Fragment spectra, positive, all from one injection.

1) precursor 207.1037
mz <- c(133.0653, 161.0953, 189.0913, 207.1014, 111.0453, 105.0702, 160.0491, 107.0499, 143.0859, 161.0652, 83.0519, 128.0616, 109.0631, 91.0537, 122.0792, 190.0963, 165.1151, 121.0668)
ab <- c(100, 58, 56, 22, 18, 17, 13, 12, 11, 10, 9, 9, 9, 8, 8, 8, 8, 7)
ann <- c("C9H9O+ loss of C3H6O2", "C11H13O+ loss of CH2O2", "C12H13O2+ loss of H2O", "precursor", NA, "C8H9+", NA, "C7H7O+", "C11H11+ loss of CH2O2 + H2O", NA, NA, NA, NA, "C7H7+", NA, NA, NA, NA)
Call: Likely formula C12H14O3 ([M+H]+, ion C12H15O3+). Eluted at 15.0 min.

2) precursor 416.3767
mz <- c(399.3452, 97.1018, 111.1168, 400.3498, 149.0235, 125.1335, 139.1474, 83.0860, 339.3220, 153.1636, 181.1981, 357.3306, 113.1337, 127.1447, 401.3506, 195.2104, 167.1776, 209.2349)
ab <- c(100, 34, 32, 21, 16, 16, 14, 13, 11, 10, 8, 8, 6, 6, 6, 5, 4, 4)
ann <- c("C24H47O4+ loss of NH3", "C7H13+", "C8H15+", NA, NA, NA, "C10H19+", "C6H11+", NA, "C11H21+", NA, NA, NA, NA, NA, "C14H27+", NA, NA)
Call: Likely formula C24H46O4 ([M+NH4]+, ion C24H50NO4+). Eluted at 15.0 min.

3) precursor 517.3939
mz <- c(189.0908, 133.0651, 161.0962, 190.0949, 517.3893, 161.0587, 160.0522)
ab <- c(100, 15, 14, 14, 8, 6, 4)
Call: Not annotated. Eluted at 15.1 min.

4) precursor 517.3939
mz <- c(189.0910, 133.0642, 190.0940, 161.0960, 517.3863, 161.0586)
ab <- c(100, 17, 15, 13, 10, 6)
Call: No confident match or formula. Eluted at 15.1 min.

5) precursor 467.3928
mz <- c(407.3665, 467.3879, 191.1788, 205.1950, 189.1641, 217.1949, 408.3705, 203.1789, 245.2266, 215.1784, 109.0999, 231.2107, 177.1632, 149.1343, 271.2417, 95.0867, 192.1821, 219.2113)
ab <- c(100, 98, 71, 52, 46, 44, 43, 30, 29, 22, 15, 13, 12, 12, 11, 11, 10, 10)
ann <- c("C30H47+ loss of C2H4O2", "precursor", "C14H23+", "C15H25+", "C14H21+", "C16H25+", NA, NA, "C18H29+", "C16H23+", NA, "C17H27+", "C13H21+", NA, "C20H31+", NA, NA, "C16H27+")
Call: Ion formula C32H51O2+; adduct and structure open. Class: Prenol lipids. Eluted at 15.1 min.

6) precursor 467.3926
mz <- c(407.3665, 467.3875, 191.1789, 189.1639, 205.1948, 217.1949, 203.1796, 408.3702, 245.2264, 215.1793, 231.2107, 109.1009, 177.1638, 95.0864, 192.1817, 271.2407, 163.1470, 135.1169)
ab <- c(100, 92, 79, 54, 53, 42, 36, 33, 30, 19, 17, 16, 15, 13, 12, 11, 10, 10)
ann <- c("C30H47+ loss of C2H4O2", "precursor", "C14H23+", "C14H21+", "C15H25+", "C16H25+", NA, NA, "C18H29+", "C16H23+", "C17H27+", "C8H13+", "C13H21+", "C7H11+", NA, "C20H31+", NA, NA)
Call: Ion formula C32H51O2+; adduct and structure open. Eluted at 15.1 min.

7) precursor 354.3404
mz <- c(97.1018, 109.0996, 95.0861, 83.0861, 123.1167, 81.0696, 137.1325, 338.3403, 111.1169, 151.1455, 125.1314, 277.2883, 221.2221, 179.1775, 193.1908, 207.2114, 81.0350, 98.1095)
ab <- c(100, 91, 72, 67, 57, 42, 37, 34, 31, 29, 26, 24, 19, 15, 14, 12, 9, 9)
ann <- c("C7H13+", NA, "C7H11+", "C6H11+", NA, "C6H9+", "C10H17+", NA, "C8H15+", NA, NA, "C20H37+ loss of C2H7NO2", NA, NA, NA, "C15H27+", NA, NA)
Call: Ion formula C22H44NO2+; adduct and structure open. Eluted at 15.1 min.

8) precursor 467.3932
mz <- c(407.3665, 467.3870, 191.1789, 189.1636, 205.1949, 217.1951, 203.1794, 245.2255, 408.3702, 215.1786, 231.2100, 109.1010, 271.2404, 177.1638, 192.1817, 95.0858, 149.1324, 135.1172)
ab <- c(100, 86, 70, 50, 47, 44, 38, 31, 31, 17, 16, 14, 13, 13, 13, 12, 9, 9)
ann <- c("C30H47+ loss of C2H4O2", "precursor", "C14H23+", "C14H21+", "C15H25+", "C16H25+", NA, "C18H29+", NA, "C16H23+", "C17H27+", "C8H13+", NA, "C13H21+", NA, "C7H11+", NA, NA)
Call: Ion formula C32H51O2+; adduct and structure open. Eluted at 15.2 min.

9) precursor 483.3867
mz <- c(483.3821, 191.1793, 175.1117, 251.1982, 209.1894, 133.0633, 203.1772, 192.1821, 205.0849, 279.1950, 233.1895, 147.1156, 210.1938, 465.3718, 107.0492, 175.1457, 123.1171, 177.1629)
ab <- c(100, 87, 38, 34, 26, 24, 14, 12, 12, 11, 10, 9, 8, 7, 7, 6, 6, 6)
ann <- c("precursor", "C14H23+", "C12H15O+", NA, "C14H25O+", NA, NA, NA, "C12H13O3+", "C17H27O3+", "C16H25O+", NA, NA, "C32H49O2+ loss of H2O", "C7H7O+", NA, NA, "C13H21+")
Call: Ion formula C32H51O3+; adduct and structure open. Eluted at 15.2 min.

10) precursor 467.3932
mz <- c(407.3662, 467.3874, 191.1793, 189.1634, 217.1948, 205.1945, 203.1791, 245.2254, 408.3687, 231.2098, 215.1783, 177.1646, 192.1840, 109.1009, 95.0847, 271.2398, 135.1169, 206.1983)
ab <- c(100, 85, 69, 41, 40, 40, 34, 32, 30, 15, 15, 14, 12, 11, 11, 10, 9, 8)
ann <- c("C30H47+ loss of C2H4O2", "precursor", "C14H23+", "C14H21+", "C16H25+", "C15H25+", NA, "C18H29+", NA, "C17H27+", "C16H23+", "C13H21+", NA, "C8H13+", "C7H11+", NA, NA, NA)
Call: Ion formula C32H51O2+; adduct and structure open. Class: Prenol lipids. Eluted at 15.2 min.

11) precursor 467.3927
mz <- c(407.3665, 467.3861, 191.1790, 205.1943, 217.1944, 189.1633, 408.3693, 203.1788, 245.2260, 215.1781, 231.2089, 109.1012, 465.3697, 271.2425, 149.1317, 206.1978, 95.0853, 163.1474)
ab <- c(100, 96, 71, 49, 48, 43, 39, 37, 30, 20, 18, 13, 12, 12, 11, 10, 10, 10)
ann <- c("C30H47+ loss of C2H4O2", "precursor", "C14H23+", "C15H25+", "C16H25+", "C14H21+", NA, NA, "C18H29+", NA, NA, "C8H13+", NA, "C20H31+", NA, NA, "C7H11+", NA)
Call: Ion formula C32H51O2+; adduct and structure open. Eluted at 15.2 min.

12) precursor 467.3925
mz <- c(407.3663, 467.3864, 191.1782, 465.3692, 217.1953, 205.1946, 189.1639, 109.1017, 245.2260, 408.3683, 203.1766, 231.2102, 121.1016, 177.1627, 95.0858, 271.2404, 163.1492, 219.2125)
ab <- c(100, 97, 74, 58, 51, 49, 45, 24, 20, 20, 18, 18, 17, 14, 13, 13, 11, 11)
ann <- c("C30H47+ loss of C2H4O2", "precursor", NA, NA, "C16H25+", "C15H25+", "C14H21+", "C8H13+", "C18H29+", NA, NA, "C17H27+", NA, NA, "C7H11+", NA, NA, NA)
Call: Ion formula C32H51O2+; adduct and structure open. Eluted at 15.2 min.

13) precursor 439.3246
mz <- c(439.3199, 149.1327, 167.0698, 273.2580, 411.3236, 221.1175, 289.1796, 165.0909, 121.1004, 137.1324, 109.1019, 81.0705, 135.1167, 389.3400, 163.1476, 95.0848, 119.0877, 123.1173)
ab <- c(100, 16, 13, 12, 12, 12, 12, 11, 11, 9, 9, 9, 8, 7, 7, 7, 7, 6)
ann <- c("precursor", NA, "C9H11O3+", "C20H33+", NA, "C13H17O3+", "C18H25O3+", "C10H13O2+", NA, "C10H17+", "C8H13+", "C6H9+", NA, NA, NA, "C7H11+", NA, NA)
Call: Ion formula C29H43O3+; adduct and structure open. Eluted at 15.2 min.
Chance of each structure for C29H42O3 [M+H]+: CC(C)=CCCC(C)=CCCC(C)=CCCC1(C)CCc2c(C=O)c(O)c(C)c(C)c2O1, p=17%; CC(C)=CCCC(C)=CCCC(C)=CCCC1(C)CCc2c(C)c(OC=O)cc(C)c2O1, p=3%; CC(C)=CCCC(C)=CCCC(C)=CCCC1(C)CCc2c(C)c(O)c(C=O)c(C)c2O1, p=3%; none of these, p=77%

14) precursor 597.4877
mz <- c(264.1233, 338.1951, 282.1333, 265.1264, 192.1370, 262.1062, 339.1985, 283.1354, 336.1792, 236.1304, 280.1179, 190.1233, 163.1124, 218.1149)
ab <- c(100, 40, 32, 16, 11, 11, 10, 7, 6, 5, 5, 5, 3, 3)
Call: Unassigned. Eluted at 15.3 min.

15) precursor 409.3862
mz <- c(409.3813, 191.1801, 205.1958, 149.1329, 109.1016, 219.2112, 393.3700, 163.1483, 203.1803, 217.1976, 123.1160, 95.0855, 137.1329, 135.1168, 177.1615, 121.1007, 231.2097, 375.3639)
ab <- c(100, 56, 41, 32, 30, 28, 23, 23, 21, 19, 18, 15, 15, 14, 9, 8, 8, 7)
ann <- c(NA, "C14H23+", "C15H25+", NA, "C8H13+", "C16H27+", NA, NA, NA, NA, NA, "C7H11+", "C10H17+", NA, NA, NA, "C17H27+", NA)
Call: Ion formula C30H49+; adduct and structure open. Eluted at 15.4 min.

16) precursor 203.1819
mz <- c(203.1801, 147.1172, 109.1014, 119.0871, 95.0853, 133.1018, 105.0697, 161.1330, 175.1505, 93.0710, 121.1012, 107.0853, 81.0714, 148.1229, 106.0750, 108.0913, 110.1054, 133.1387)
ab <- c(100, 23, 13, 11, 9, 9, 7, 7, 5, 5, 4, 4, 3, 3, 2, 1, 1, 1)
ann <- c(NA, NA, "C8H13+ loss of C7H10", NA, "C7H11+", "C10H13+ loss of C5H10", "C8H9+ loss of C7H14", "C12H17+ loss of C3H6", NA, NA, NA, "C8H11+ loss of C7H12", NA, NA, NA, NA, NA, NA)
Call: Ion formula C15H23+; adduct and structure open. Eluted at 15.5 min.

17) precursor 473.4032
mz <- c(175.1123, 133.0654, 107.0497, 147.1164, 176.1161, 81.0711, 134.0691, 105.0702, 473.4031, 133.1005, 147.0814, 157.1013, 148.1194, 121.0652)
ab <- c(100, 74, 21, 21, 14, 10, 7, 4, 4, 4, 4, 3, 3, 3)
ann <- c("C12H15O+", "C9H9O+", "C7H7O+", NA, NA, NA, NA, "C8H9+", "precursor", NA, NA, NA, NA, NA)
Call: Ion formula C31H53O3+; adduct and structure open. Eluted at 15.6 min.

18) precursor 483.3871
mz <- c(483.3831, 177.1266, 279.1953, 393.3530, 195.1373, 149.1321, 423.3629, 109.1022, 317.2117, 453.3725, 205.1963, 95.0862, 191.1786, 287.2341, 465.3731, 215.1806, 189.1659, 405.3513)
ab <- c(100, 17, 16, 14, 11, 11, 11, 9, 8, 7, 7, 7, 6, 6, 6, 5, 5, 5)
ann <- c("precursor", "C12H17O+", "C17H27O3+", "C29H45+ loss of C3H6O3", "C12H19O2+", NA, "C30H47O+ loss of C2H4O2", NA, "C20H29O3+", "C31H49O2+ loss of CH2O", NA, "C7H11+", "C14H23+", NA, "C32H49O2+ loss of H2O", NA, NA, "C30H45+ loss of C2H6O3")
Call: Likely formula C32H50O3 ([M+H]+, ion C32H51O3+). Eluted at 15.6 min.

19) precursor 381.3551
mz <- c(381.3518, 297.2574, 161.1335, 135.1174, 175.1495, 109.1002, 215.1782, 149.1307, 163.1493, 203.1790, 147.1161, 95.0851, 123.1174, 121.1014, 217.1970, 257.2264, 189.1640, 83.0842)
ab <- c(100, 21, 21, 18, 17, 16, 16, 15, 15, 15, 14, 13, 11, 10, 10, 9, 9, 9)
ann <- c("precursor", "C22H33+ loss of C6H12", NA, NA, NA, "C8H13+", NA, NA, NA, NA, NA, "C7H11+", NA, NA, NA, "C19H29+", "C14H21+", NA)
Call: Ion formula C28H45+; adduct and structure open. Class: Steroids and steroid derivatives. Eluted at 15.7 min.
Chance of each structure: 24-Methylenecholesterol, C=C(CCC(C)C1CCC2C3CC=C4CC(O)CCC4(C)C3CCC12C)C(C)C as [M+H-H2O]+, p=7%; CC(CC1=CCCCC1)C1CCC2C3CC=C4CCCCC4(C)C3CCC12C as [M+H]+, p=4%; CC(C=CC(C)C(C)C)=C1CCC2C3CC=C4CCCCC4(C)C3CCC12C as [M+H]+, p=3%; CCC(C)(O)CCCC(C)C1CCC2C3CC=C4CC(O)CCC4(C)C3CCC12C as [M+H-2H2O]+, p=3%; none of these, p=83%

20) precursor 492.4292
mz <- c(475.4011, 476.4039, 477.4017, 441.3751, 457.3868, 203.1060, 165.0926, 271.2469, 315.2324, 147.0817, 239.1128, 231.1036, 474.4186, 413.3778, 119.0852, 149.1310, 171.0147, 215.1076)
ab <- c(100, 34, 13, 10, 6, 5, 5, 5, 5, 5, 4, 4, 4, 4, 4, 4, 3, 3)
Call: No annotation. Eluted at 15.7 min.

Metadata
Sample origin: Euphorbia hyssopifolia
Acquired on: Maxis II q-TOF
Preparation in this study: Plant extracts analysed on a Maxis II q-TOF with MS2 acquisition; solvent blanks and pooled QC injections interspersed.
Material: stem
Project: Various plant parts
Keywords: Euphorbia, LC-MS
Accession: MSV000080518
